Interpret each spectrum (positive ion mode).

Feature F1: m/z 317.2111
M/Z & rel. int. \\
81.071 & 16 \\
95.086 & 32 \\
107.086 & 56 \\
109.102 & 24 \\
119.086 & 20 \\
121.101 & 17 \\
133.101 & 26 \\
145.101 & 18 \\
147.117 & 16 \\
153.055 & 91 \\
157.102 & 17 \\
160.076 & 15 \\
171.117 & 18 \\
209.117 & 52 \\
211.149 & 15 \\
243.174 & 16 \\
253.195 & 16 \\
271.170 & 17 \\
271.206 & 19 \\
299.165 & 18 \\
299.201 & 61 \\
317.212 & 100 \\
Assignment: The ion is C20H29O3+. Retention 586 s.

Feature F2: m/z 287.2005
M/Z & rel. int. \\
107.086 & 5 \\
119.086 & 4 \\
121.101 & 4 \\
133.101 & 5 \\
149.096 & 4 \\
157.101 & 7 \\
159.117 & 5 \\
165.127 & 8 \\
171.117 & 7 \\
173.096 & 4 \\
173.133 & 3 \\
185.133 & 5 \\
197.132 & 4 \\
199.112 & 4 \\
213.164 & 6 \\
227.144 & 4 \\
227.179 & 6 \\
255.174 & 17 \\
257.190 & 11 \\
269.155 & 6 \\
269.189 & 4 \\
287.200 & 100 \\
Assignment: The ion is C19H27O2+. Retention 589 s.

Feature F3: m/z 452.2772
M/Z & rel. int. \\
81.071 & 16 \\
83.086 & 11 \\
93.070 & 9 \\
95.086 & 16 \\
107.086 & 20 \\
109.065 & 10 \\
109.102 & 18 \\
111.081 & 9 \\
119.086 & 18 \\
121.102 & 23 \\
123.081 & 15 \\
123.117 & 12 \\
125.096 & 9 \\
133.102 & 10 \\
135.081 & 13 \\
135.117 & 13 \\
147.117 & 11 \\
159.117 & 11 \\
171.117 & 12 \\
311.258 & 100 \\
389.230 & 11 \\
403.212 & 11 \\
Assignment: Main product ions: 311.258 C19H35O3+, 121.102 C9H13+, 119.086 C9H11+, 109.102 C8H13+, 107.086 C8H11+, 95.086 C7H11+. Fragments are those of a lysophosphatidylethanolamine. Mass fits LPE 16:1, C21H42NO7P, as [M+H]+. Retention 590 s.

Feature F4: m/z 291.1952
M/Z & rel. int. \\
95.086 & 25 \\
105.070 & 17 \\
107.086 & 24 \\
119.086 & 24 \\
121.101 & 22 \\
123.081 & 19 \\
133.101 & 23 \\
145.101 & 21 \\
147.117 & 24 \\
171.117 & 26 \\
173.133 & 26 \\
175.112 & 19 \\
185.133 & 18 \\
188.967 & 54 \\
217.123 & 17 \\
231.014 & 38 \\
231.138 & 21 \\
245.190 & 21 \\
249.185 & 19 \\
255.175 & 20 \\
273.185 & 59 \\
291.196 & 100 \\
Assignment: The ion is C18H27O3+. Retention 591 s.

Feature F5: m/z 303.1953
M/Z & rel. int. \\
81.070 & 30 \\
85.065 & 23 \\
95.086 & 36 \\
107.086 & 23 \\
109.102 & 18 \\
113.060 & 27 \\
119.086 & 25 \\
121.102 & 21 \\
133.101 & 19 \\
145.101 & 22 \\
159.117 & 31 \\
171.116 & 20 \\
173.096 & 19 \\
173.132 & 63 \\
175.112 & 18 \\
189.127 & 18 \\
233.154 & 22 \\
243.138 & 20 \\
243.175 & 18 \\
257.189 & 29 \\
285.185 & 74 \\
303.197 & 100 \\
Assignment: The ion is C19H27O3+. Retention 593 s.

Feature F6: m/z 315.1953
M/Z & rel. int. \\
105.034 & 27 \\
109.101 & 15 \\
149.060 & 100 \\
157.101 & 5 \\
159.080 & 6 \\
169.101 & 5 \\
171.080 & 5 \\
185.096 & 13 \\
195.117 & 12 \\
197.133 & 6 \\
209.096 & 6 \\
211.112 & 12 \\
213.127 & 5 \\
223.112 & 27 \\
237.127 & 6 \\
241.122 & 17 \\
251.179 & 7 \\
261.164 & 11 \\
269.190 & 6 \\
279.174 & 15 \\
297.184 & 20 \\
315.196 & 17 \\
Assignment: The ion is C20H27O3+. Retention 593 s.

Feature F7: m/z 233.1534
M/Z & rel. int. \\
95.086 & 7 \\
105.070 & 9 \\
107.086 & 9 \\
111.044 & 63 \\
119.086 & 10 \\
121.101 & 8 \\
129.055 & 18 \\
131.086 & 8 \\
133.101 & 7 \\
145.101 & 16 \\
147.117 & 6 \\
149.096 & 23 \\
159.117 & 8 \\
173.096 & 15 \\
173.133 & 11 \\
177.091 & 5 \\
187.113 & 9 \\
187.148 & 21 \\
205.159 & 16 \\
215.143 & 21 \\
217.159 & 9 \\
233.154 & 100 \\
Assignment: The ion is C15H21O2+. May be an in-source fragment of F5. Retention 594 s.

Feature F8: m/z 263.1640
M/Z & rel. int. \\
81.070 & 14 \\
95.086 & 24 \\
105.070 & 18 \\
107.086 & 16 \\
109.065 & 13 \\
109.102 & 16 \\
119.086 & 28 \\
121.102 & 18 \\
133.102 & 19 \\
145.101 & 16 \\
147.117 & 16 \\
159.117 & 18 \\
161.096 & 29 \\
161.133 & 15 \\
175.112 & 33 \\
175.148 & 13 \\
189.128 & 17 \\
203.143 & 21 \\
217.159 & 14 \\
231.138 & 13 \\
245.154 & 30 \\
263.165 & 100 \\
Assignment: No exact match. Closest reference: parthenolide, C=C1C(=O)OC2C1CCC(C)=CCCC1(C)OC21 ([M+H]+ 249.1485), shifted by +14.0157 (+CH2). That gives C16H22O3 ([M+H]+). Treat the relationship as a lead only. Retention 594 s.

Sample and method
Source given for the study: environmental samples
Instrument: Q Exactive
Preparation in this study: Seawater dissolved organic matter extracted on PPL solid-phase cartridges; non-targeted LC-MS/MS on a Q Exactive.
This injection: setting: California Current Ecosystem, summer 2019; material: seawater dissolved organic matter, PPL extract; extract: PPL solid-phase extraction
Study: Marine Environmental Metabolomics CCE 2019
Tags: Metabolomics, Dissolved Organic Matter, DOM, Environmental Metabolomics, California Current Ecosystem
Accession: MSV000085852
